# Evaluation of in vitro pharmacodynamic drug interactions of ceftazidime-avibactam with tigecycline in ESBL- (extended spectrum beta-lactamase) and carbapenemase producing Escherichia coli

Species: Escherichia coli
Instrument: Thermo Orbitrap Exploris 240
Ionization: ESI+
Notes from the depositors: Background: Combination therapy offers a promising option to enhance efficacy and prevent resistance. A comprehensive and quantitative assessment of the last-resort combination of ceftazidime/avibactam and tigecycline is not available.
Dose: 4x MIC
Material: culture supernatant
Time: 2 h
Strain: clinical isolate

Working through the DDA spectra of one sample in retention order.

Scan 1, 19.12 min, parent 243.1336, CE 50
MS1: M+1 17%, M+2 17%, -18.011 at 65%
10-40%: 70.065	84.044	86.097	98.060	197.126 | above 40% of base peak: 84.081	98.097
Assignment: Composition C11H19N2O4+; not identified further.
Assigned peaks: m/z 70.065 C4H8N+; m/z 84.044 C4H6NO+; m/z 84.081 C5H10N+; m/z 86.097 C5H12N+; m/z 98.060 C5H8NO+; m/z 98.097 C6H12N+

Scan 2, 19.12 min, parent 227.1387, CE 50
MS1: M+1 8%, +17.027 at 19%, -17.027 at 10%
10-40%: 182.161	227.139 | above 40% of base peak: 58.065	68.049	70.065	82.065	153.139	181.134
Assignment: C11H19N2O3+; most likely C11H18N2O3 as [M+H]+. No structure assigned.
Assigned peaks: m/z 58.065 C3H8N+; m/z 68.049 C4H6N+; m/z 70.065 C4H8N+; m/z 82.065 C5H8N+; m/z 153.139 C9H17N2+; m/z 181.134 C10H17N2O+; m/z 227.139 precursor

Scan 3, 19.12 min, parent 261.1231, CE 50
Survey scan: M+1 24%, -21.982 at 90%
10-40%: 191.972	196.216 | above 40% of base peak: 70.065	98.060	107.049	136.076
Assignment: cyclo(tyrosyl-prolyl), O=C1NC(Cc2ccc(O)cc2)C(=O)N2CCCC12 or a close isomer (C14H16N2O3, [M+H]+).
Ranked candidates for C14H16N2O3 [M+H]+: cyclo(tyrosyl-prolyl), O=C1NC(Cc2ccc(O)cc2)C(=O)N2CCCC12 (0.42); other (0.58)
Assigned peaks: m/z 70.065 C4H8N+; m/z 98.060 C5H8NO+; m/z 107.049 C7H7O+; m/z 136.076 C8H10NO+

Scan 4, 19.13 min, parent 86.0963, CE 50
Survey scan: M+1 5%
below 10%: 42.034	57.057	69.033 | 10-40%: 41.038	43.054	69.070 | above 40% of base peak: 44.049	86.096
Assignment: Composition C5H12N+; not identified further. May be an in-source fragment.
Assigned peaks: m/z 41.038 C3H5+; m/z 42.034 C2H4N+; m/z 43.054 C3H7+; m/z 44.049 C2H6N+; m/z 69.070 C5H9+; m/z 86.096 precursor

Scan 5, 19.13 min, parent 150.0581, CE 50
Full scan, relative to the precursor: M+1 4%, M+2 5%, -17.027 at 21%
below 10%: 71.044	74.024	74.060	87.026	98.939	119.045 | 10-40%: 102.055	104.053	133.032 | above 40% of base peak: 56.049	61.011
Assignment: [M+H]+ of Methionine (C5H11NO2S); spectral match. CSCCC(N)C(=O)O.
Assigned peaks: m/z 56.049 C3H6N+; m/z 61.011 C2H5S+; m/z 74.024 C2H4NO2+; m/z 74.060 C3H8NO+; m/z 87.026 C4H7S+; m/z 102.055 C4H8NO2+; m/z 104.053 C4H10NS+; m/z 133.032 C5H9O2S+
